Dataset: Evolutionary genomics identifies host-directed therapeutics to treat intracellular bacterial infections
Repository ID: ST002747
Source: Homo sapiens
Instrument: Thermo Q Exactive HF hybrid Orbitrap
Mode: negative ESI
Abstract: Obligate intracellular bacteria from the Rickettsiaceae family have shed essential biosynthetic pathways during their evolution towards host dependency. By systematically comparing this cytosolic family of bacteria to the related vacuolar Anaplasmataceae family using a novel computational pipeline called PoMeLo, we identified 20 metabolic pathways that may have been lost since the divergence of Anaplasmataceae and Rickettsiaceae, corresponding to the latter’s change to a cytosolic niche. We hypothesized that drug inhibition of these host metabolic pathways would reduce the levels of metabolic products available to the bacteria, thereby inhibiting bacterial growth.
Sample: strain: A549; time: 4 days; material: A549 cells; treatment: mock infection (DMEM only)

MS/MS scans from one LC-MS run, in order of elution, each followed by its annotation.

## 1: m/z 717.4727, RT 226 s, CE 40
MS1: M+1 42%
253.2171 100 C16H29O2-
717.4717 28 C38H70O10P- (precursor)
279.2334 10 C18H31O2-
227.2014 10 C14H27O2-
301.7856 6
281.2487 6 C18H33O2-
225.1856 4 C14H25O2-
78.9578 3
152.9948 3
253.2479 2
61.9872 2
672.9517 1
251.1687 1
Fragments are those of a phosphatidylglycerol (or its isomer BMP). Mass fits PG 16:1_16:1, C38H71O10P, as [M-H]-.

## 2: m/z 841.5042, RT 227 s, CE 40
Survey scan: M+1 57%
303.2331 100 C20H31O2-
327.2333 70 C22H31O2-
841.5031 25 C48H74O10P- (precursor)
283.2425 18 C21H31-
259.2440 9
152.9954 8 C3H6O5P-
59.0127 8
78.9580 8 O3P-
301.7889 7
229.1966 5 C17H25-
785.3499 4
98.9092 3
124.8696 3
phosphatidylglycerol (or its isomer BMP); PG 20:4_22:6; C48H75O10P; [M-H]-. Chain lengths come from the fragments; sn-positions and double-bond positions are open.

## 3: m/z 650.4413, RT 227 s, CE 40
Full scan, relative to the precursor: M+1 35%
365.3423 100 C24H45O2-
590.4211 71
301.7704 29
301.8126 26
78.9581 14 O3P-
144.8918 12
275.8105 11
Fragments are those of a lysophosphatidylcholine. Mass fits LPC 24:1, C32H64NO7P, as [M+HCOO]-. Double-bond position and branching are not determined.

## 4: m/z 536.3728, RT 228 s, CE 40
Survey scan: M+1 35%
339.3268 100 C22H43O2- (loss of C5H12NO5P)
536.3743 32 C27H55NO7P- (precursor)
301.8031 20
78.9580 18 O3P-
196.0381 8 C5H11NO5P-
94.0049 6
161.9645 6
Lipid: LPE 22:0 (C27H56NO7P, [M-H]-). The spectrum gives chain length, not branching or attachment site.

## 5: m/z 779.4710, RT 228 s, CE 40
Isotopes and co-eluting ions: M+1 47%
779.4718 100 C39H72O13P- (precursor)
78.9579 83
225.1862 63 C14H25O2-
255.2330 54 C16H31O2-
241.0115 33 C6H10O8P-
301.7891 30
152.9955 25 C3H6O5P-
96.9684 19
464.7315 19
241.2167 18 C15H29O2-
357.2900 17
533.3843 17 C32H53O6-
[M-H]- of PI 14:1_16:0, C39H73O13P (rule-based lipid annotation). Chain lengths come from the fragments; sn-positions and double-bond positions are open.

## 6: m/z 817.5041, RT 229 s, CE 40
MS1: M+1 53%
279.2329 100 C18H31O2-
327.2330 47 C22H31O2-
817.5071 20 C46H74O10P- (precursor)
283.2426 12 C21H31-
152.9949 8 C3H6O5P-
301.7968 7
78.9579 4
59.0128 4
327.2760 3
229.1962 2
281.8724 2
428.3131 2
206.8887 1
[M-H]- of PG 18:2_22:6, C46H75O10P (rule-based lipid annotation). Chain lengths come from the fragments; sn-positions and double-bond positions are open.

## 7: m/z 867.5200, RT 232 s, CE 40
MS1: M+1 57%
329.2484 100 C22H33O2-
327.2330 68 C22H31O2-
867.5193 28 C50H76O10P- (precursor)
285.2596 19
283.2423 17 C21H31-
78.9579 11
301.7779 9
152.9953 8 C3H6O5P-
113.1153 5
376.7779 4
200.8498 4
Head-group and chain ions give phosphatidylglycerol (or its isomer BMP): PG 22:5_22:6, C50H77O10P, [M-H]-. Chain lengths come from the fragments; sn-positions and double-bond positions are open.

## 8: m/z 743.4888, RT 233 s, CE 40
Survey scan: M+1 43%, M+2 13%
279.2328 100 C18H31O2-
253.2171 97 C16H29O2-
743.4882 34 C40H72O10P- (precursor)
251.2014 10 C16H27O2-
281.2490 9 C18H33O2-
152.9949 7 C3H6O5P-
227.2014 6 C14H27O2-
78.9579 4
305.2478 4 C20H33O2-
301.8121 4
301.7696 3
253.1861 3
253.2486 2
345.2545 2
363.1407 1
59.0125 1
Fragments are those of a phosphatidylglycerol (or its isomer BMP). Mass fits PG 16:1_18:2, C40H73O10P, as [M-H]-. Chain lengths come from the fragments; sn-positions and double-bond positions are open.

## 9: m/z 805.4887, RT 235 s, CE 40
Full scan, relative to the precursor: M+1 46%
805.4902 100 C41H74O13P- (precursor)
78.9578 62
267.2326 44 C17H31O2-
281.2493 42 C18H33O2-
253.2180 38 C16H29O2-
241.0121 33 C6H10O8P-
225.1859 31 C14H25O2-
327.2307 21 C15H36O5P-
152.9948 19 C3H6O5P-
96.9688 11 H2O4P-
301.8003 9
223.0031 6
227.2006 5 C14H27O2-
328.0157 5
301.9723 5
551.2743 4
[M-H]- of PI 32:2, C41H75O13P (rule-based lipid annotation).

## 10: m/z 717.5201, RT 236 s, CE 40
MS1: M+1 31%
78.9578 100
657.4960 71 C36H70N2O6P- (loss of C2H4O2)
168.0419 27 C8H8O4-•
255.2336 18 C16H31O2-
251.2016 16 C16H27O2-
301.7940 7
96.9687 6 H2O4P-
141.0621 4
175.1006 4
SM 32:2;O2, C37H73N2O6P, [M+HCOO]-; sphingomyelin by its class-specific fragments.

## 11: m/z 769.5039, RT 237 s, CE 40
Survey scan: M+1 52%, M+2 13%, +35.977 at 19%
279.2331 100 C18H31O2-
253.2175 37 C16H29O2-
305.2486 26 C20H33O2-
769.5027 24 C42H74O10P- (precursor)
78.9580 5 O3P-
152.9949 4 C3H6O5P-
281.2493 3
277.2189 3
301.7900 2
279.2064 2
279.1967 2
253.2483 1
309.2827 1
186.7807 1
Fragments are those of a phosphatidylglycerol (or its isomer BMP). Mass fits PG 18:2_18:2, C42H75O10P, as [M-H]-. Chain lengths come from the fragments; sn-positions and double-bond positions are open.

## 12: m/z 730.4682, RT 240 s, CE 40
78.9578 100
253.2169 89 C16H29O2-
643.4355 83 C35H64O8P- (loss of C3H5NO2)
152.9945 81
301.7952 80
255.2331 57 C16H31O2-
281.2484 42 C18H33O2-
389.2094 26 C19H34O6P-
225.1861 24 C14H25O2-
391.2290 21
61.9874 19
417.2404 19 C21H38O6P-
207.8218 16
53.9123 12
[M-H]- of PS 16:1_16:1, C38H70NO10P (rule-based lipid annotation).

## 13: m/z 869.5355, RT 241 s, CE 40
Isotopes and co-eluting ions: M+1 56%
331.2637 100 C22H35O2-
327.2326 67 C22H31O2-
329.2484 36 C22H33O2-
869.5365 29 C50H78O10P- (precursor)
283.2420 22 C21H31-
78.9580 12
152.9952 9 C3H6O5P-
440.7773 8
61.9876 7
Fragments are those of a phosphatidylglycerol (or its isomer BMP). Mass fits PG 44:10, C50H79O10P, as [M-H]-.

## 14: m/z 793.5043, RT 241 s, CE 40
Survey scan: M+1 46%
255.2329 100 C16H31O2-
327.2331 47 C22H31O2-
793.5042 32 C44H74O10P- (precursor)
283.2435 14 C21H31-
152.9955 9 C3H6O5P-
78.9580 6
253.2170 4
329.2489 3
301.7786 3
59.0129 3
229.1960 3
279.2321 2
519.1359 2
348.1352 2
82.9495 2
730.0580 2
213.0850 2
170.2207 2
66.0656 2
Lipid: PG 16:0_22:6 (C44H75O10P, [M-H]-). Chain lengths come from the fragments; sn-positions and double-bond positions are open.

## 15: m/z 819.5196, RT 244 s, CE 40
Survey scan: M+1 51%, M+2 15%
281.2484 100 C18H33O2-
327.2328 56 C22H31O2-
819.5182 21 C46H76O10P- (precursor)
283.2424 11 C21H31-
78.9579 7
152.9946 6
301.7753 3
59.0127 3
229.1952 3
279.2340 2
329.2510 2
301.8159 2
118.8451 1
699.4673 1
220.8693 1
661.5194 1
126.0017 1
Head-group and chain ions give phosphatidylglycerol (or its isomer BMP): PG 18:1_22:6, C46H77O10P, [M-H]-.

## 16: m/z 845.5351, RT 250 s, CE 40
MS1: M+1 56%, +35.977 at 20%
307.2644 100 C20H35O2-
327.2329 49 C22H31O2-
845.5360 20 C48H78O10P- (precursor)
283.2424 13 C21H31-
152.9951 8 C3H6O5P-
305.2489 8 C20H33O2-
78.9578 7
59.0127 4
329.2497 3
307.3057 3
301.7898 3
327.2760 3
240.0090 2
229.1956 2
320.0276 1
81.9009 1
Fragments are those of a phosphatidylglycerol (or its isomer BMP). Mass fits PG 20:2_22:6, C48H79O10P, as [M-H]-.

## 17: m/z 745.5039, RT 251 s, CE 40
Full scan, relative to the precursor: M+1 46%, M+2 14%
281.2484 100 C18H33O2-
253.2170 94 C16H29O2-
745.5031 46 C40H74O10P- (precursor)
279.2325 17 C18H31O2-
255.2328 17 C16H31O2-
152.9948 5 C3H6O5P-
78.9578 5
301.8127 3
301.7728 3
253.2480 3
104.9347 2
144.8567 2
162.1575 1
53.9726 1
257.7746 1
435.4986 1
Fragments are those of a phosphatidylglycerol (or its isomer BMP). Mass fits PG 16:1_18:1, C40H75O10P, as [M-H]-. Double-bond positions are not determined.

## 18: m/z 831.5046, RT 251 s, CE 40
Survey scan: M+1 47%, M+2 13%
831.5039 100 C43H76O13P- (precursor)
78.9578 85
255.2329 68 C16H31O2-
241.0116 45 C6H10O8P-
277.2173 41 C18H29O2-
152.9949 26 C3H6O5P-
96.9685 20
553.2773 10 C25H46O11P-
223.0010 10 C6H8O7P-
391.2258 10 C19H36O6P-
301.7866 9
59.0126 6
279.2336 5 C18H31O2-
297.0392 5 C16H9O6-
253.2162 5 C16H29O2-
227.2008 3
134.9855 3
281.2496 2
658.1937 2
550.9853 2
104.9918 2
58.9622 2
Lipid: PI 16:0_18:3 (C43H77O13P, [M-H]-).

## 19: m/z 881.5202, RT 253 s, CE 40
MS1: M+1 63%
881.5175 100 C47H78O13P- (precursor)
78.9578 68
255.2331 52 C16H31O2-
241.0124 32 C6H10O8P-
96.9685 17
152.9949 16 C3H6O5P-
301.7888 12
223.0008 9 C6H8O7P-
327.2312 9 C15H36O5P-
553.2761 7
391.2274 6 C26H31O3-
564.2532 4
97.9524 4
249.9260 4
121.9788 4
Level 3: PI 16:0_22:6 | C47H79O13P | [M-H]-. Chain lengths come from the fragments; sn-positions and double-bond positions are open.

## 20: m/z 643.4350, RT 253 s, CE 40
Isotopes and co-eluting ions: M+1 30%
253.2169 100 C16H29O2-
78.9579 53
152.9949 37 C3H6O5P-
389.2096 26 C19H34O6P-
301.7910 16
643.4305 16 C35H64O8P- (precursor)
407.2197 13 C19H36O7P-
281.2482 6 C18H33O2-
225.1845 5
279.2339 4
417.2445 4
92.8795 3
90.0186 3
290.3590 3
Head-group and chain ions give phosphatidic acid: PA 16:1_16:1, C35H65O8P, [M-H]-.

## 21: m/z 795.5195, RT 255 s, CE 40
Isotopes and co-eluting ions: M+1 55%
281.2486 100 C18H33O2-
303.2327 71 C20H31O2-
795.5180 36 C44H76O10P- (precursor)
305.2481 18 C20H33O2-
279.2335 16 C18H31O2-
152.9954 8 C3H6O5P-
255.2327 8 C16H31O2-
329.2496 6
253.2167 6 C16H29O2-
59.0125 6
78.9578 6
259.2423 4 C19H31-
331.2655 4
303.1929 4
502.1271 2
301.8016 2
531.2772 2
267.2308 2
Fragments are those of a phosphatidylglycerol (or its isomer BMP). Mass fits PG 18:1_20:4, C44H77O10P, as [M-H]-.

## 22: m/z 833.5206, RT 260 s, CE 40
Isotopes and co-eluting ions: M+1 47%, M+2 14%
833.5192 100 C43H78O13P- (precursor)
78.9579 85
253.2170 82 C16H29O2-
281.2485 76 C18H33O2-
241.0116 38 C6H10O8P-
96.9685 25
152.9950 22 C3H6O5P-
417.2408 9 C21H38O6P-
223.0006 8 C6H8O7P-
579.2963 6
301.8116 5
301.7718 4
259.0216 4 C6H12O9P-
184.8326 3
345.0822 3
141.0461 3
658.9530 3
535.8408 3
184.8135 2
65.9395 2
89.0185 2
153.8795 2
Level 3: PI 16:1_18:1 | C43H79O13P | [M-H]-. Chain lengths come from the fragments; sn-positions and double-bond positions are open.
